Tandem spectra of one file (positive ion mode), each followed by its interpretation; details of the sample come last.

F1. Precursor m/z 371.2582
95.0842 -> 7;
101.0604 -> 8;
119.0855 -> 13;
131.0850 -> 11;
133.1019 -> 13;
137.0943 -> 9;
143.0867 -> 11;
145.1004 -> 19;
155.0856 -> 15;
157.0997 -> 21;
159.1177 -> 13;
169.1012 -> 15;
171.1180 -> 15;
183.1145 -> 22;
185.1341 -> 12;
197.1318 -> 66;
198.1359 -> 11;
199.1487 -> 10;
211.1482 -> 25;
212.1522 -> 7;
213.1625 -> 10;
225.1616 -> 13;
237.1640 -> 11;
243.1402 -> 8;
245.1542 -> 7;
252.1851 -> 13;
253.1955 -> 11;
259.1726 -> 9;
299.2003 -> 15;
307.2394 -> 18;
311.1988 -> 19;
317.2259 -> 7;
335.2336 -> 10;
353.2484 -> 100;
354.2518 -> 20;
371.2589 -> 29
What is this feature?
Ion formula C24H35O3+; adduct and structure open. Possibly formed in the source. Estimated probability 1.00. Elutes at 4.6 min.
Annotated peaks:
- 101.0604 C5H9O2+
- 119.0855 C9H11+
- 131.0850 C10H11+
- 145.1004 C11H13+
- 155.0856 C12H11+
- 169.1012 C13H13+
- 197.1318 C15H17+ (loss of C9H18O3)
- 199.1487 C15H19+ (loss of C9H16O3)
- 211.1482 C16H19+ (loss of C8H16O3)
- 213.1625 C16H21+ (loss of C8H14O3)
- 237.1640 C18H21+ (loss of C6H14O3)
- 245.1542 C16H21O2+ (loss of C8H14O)
- 253.1955 C19H25+ (loss of C5H10O3)
- 299.2003 C20H27O2+ (loss of C4H8O)
- 311.1988 C21H27O2+ (loss of C3H8O)
- 317.2259 C24H29+ (loss of 3 H2O)
- 353.2484 C24H33O2+ (loss of H2O)
- 371.2589 C24H35O3+ precursor

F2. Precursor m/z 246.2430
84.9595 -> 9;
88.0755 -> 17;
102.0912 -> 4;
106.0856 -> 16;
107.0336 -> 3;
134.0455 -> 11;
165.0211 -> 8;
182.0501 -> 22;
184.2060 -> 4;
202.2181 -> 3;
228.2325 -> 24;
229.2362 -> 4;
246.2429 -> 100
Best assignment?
Ion formula C14H32NO2+; adduct and structure open. Estimated probability 1.00. Elutes at 4.7 min.
Possible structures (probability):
- 2-[decyl(2-hydroxyethyl)amino]ethanol, CCCCCCCCCCN(CCO)CCO as [M+H]+ 0.43
- Myristic acid, CCCCCCCCCCCCCC(=O)O as [M+NH4]+ 0.12
- something else 0.45
Annotated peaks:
- 88.0755 C4H10NO+ (loss of C10H22O)
- 102.0912 C5H12NO+ (loss of C9H20O)
- 106.0856 C4H12NO2+ (loss of C10H20)
- 184.2060 C12H26N+ (loss of C2H6O2)
- 228.2325 C14H30NO+ (loss of H2O)
- 246.2429 C14H32NO2+ precursor

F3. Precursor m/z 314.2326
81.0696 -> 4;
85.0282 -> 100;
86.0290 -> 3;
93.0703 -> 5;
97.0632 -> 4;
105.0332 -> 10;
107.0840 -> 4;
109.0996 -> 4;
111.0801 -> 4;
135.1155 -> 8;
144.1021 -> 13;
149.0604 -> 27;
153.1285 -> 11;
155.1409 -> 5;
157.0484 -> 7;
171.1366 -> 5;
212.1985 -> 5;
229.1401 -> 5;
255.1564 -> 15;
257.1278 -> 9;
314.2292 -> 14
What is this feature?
Fragments are those of a acylcarnitine. Mass fits CAR 10:1, C17H31NO4, as [M+H]+. Elutes at 4.7 min.
Annotated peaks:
- 85.0282 C4H5O2+
- 93.0703 C7H9+
- 105.0332 C7H5O+
- 144.1021 C7H14NO2+ (loss of C10H18O2)
- 149.0604 C9H9O2+ (loss of C8H23NO2)
- 157.0484 C7H9O4+ (loss of C10H23N)
- 314.2292 C17H32NO4+ precursor

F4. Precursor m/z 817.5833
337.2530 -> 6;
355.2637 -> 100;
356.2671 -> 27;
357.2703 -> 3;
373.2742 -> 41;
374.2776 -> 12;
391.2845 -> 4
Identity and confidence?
Ion formula C48H81O10+; adduct and structure open. Likely class: Steroids and steroid derivatives. Estimated probability 1.00. Elutes at 4.7 min.
Possible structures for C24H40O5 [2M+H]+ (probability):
- cholic acid, CC(CCC(=O)O)C1CCC2C3C(O)CC4CC(O)CCC4(C)C3CC(O)C12C 0.30
- something else 0.70
Annotated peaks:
- 337.2530 C24H33O+
- 355.2637 C24H35O2+
- 373.2742 C24H37O3+

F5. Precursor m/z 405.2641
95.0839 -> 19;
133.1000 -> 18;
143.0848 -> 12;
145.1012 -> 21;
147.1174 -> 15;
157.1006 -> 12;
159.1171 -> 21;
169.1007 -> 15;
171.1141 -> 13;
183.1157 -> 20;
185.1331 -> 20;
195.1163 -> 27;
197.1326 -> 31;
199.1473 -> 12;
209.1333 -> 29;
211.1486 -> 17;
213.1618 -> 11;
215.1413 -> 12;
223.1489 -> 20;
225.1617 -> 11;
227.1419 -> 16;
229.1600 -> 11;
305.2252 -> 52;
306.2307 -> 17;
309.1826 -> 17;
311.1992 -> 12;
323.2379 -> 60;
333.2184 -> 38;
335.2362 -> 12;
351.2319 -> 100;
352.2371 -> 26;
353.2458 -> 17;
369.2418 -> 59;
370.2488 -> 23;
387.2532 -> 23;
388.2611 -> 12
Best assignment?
[M+H]+ of C24H36O5. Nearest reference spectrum 3a-7,12-diketo-cholanic-acid, CC(CCC(=O)O)C1CCC2C3C(=O)CC4CC(O)CCC4(C)C3CC(=O)C12C; the fit is partial, so an isomer is as likely. Class: Steroids and steroid derivatives. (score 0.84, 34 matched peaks). Elutes at 4.8 min.
Annotated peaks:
- 145.1012 C11H13+
- 147.1174 C11H15+
- 157.1006 C12H13+
- 159.1171 C12H15+
- 169.1007 C13H13+
- 183.1157 C14H15+
- 185.1331 C14H17+
- 195.1163 C15H15+
- 197.1326 C15H17+
- 199.1473 C15H19+
- 211.1486 C16H19+ (loss of C8H18O5)
- 227.1419 C16H19O+ (loss of C8H18O4)
- 305.2252 C23H29+ (loss of CH8O5)
- 309.1826 C21H25O2+ (loss of C3H12O3)
- 311.1992 C21H27O2+ (loss of C3H10O3)
- 323.2379 C23H31O+ (loss of CH6O4)
- 351.2319 C24H31O2+ (loss of 3 H2O)
- 369.2418 C24H33O3+ (loss of 2 H2O)
- 370.2488 C24H34O3+•
- 387.2532 C24H35O4+ (loss of H2O)

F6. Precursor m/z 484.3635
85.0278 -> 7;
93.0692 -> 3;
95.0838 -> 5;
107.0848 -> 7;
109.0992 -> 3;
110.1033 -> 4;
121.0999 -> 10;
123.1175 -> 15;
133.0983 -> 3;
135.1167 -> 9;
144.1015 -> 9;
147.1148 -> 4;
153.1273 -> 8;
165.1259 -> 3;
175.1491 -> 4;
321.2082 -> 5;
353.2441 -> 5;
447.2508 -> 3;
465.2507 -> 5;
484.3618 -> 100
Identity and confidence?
Level 3: CAR 20:2;O2 | C27H49NO6 | [M+H]+. Elutes at 5.0 min.
Annotated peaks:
- 85.0278 C4H5O2+
- 93.0692 C7H9+
- 107.0848 C8H11+
- 123.1175 C9H15+
- 135.1167 C10H15+
- 144.1015 C7H14NO2+
- 153.1273 C10H17O+
- 484.3618 C27H50NO6+ precursor

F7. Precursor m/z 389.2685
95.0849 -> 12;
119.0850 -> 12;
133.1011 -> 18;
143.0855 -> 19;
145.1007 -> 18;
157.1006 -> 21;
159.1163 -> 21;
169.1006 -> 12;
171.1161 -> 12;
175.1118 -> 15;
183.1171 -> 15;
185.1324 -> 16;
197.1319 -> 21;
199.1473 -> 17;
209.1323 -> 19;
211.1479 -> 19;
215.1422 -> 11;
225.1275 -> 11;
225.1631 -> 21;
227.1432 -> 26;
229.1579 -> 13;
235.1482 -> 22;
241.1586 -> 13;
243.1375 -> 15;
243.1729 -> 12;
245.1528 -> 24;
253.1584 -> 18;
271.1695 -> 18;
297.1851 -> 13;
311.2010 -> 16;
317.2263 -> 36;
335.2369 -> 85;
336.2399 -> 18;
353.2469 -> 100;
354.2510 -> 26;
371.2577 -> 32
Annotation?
Ion formula C24H37O4+; adduct and structure open. Likely class: Steroids and steroid derivatives. Estimated probability 1.00. Elutes at 5.0 min.
Annotated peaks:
- 95.0849 C7H11+
- 119.0850 C9H11+
- 133.1011 C10H13+
- 143.0855 C11H11+
- 145.1007 C11H13+
- 157.1006 C12H13+
- 159.1163 C12H15+
- 169.1006 C13H13+
- 171.1161 C13H15+
- 175.1118 C12H15O+
- 183.1171 C14H15+
- 185.1324 C14H17+
- 197.1319 C15H17+ (loss of C9H20O4)
- 199.1473 C15H19+ (loss of C9H18O4)
- 209.1323 C16H17+ (loss of C8H20O4)
- 211.1479 C16H19+ (loss of C8H18O4)
- 215.1422 C15H19O+ (loss of C9H18O3)
- 225.1631 C17H21+ (loss of C7H16O4)
- 227.1432 C16H19O+ (loss of C8H18O3)
- 229.1579 C16H21O+ (loss of C8H16O3)
- 241.1586 C17H21O+ (loss of C7H16O3)
- 243.1375 C16H19O2+ (loss of C8H18O2)
- 243.1729 C17H23O+ (loss of C7H14O3)
- 245.1528 C16H21O2+ (loss of C8H16O2)
- 271.1695 C18H23O2+ (loss of C6H14O2)
- 311.2010 C21H27O2+ (loss of C3H10O2)
- 317.2263 C24H29+ (loss of H8O4)
- 335.2369 C24H31O+ (loss of 3 H2O)
- 353.2469 C24H33O2+ (loss of 2 H2O)
- 371.2577 C24H35O3+ (loss of H2O)

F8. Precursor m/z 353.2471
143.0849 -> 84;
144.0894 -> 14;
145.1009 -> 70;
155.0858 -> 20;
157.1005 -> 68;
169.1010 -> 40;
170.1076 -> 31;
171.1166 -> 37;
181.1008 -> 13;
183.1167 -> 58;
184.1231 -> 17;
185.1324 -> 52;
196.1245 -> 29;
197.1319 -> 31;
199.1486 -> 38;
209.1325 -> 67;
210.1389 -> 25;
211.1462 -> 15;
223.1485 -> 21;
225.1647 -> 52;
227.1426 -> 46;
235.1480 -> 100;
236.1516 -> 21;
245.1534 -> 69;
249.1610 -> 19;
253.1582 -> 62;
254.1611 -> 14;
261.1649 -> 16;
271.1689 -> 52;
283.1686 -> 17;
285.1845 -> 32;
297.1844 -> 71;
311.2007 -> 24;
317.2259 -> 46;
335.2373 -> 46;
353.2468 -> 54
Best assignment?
Ion formula C24H33O2+; adduct and structure open. Likely class: Steroids and steroid derivatives. Estimated probability 1.00. Elutes at 5.0 min.
Annotated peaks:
- 143.0849 C11H11+
- 145.1009 C11H13+
- 155.0858 C12H11+ (loss of C12H22O2)
- 157.1005 C12H13+ (loss of C12H20O2)
- 169.1010 C13H13+ (loss of C11H20O2)
- 170.1076 C13H14+•
- 171.1166 C13H15+ (loss of C11H18O2)
- 181.1008 C14H13+ (loss of C10H20O2)
- 183.1167 C14H15+ (loss of C10H18O2)
- 185.1324 C14H17+ (loss of C10H16O2)
- 196.1245 C15H16+•
- 197.1319 C15H17+ (loss of C9H16O2)
- 199.1486 C15H19+ (loss of C9H14O2)
- 209.1325 C16H17+ (loss of C8H16O2)
- 210.1389 C16H18+•
- 223.1485 C17H19+ (loss of C7H14O2)
- 227.1426 C16H19O+ (loss of C8H14O)
- 235.1480 C18H19+ (loss of C6H14O2)
- 245.1534 C16H21O2+ (loss of C8H12)
- 253.1582 C18H21O+ (loss of C6H12O)
- 271.1689 C18H23O2+ (loss of C6H10)
- 283.1686 C19H23O2+ (loss of C5H10)
- 285.1845 C19H25O2+ (loss of C5H8)
- 297.1844 C20H25O2+ (loss of C4H8)
- 311.2007 C21H27O2+ (loss of C3H6)
- 317.2259 C24H29+ (loss of 2 H2O)
- 335.2373 C24H31O+ (loss of H2O)
- 353.2468 C24H33O2+ precursor

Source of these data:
Sample origin: Acinonyx jubatus
MS platform: maXis
Study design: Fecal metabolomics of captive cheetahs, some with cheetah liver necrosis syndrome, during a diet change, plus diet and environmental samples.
Material: feces
Treatment: Special Beef diet
Health: unhealthy (liver necrosis syndrome or other condition)
Project: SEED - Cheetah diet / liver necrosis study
Keywords: cheetah, liver, diet, food, fecal
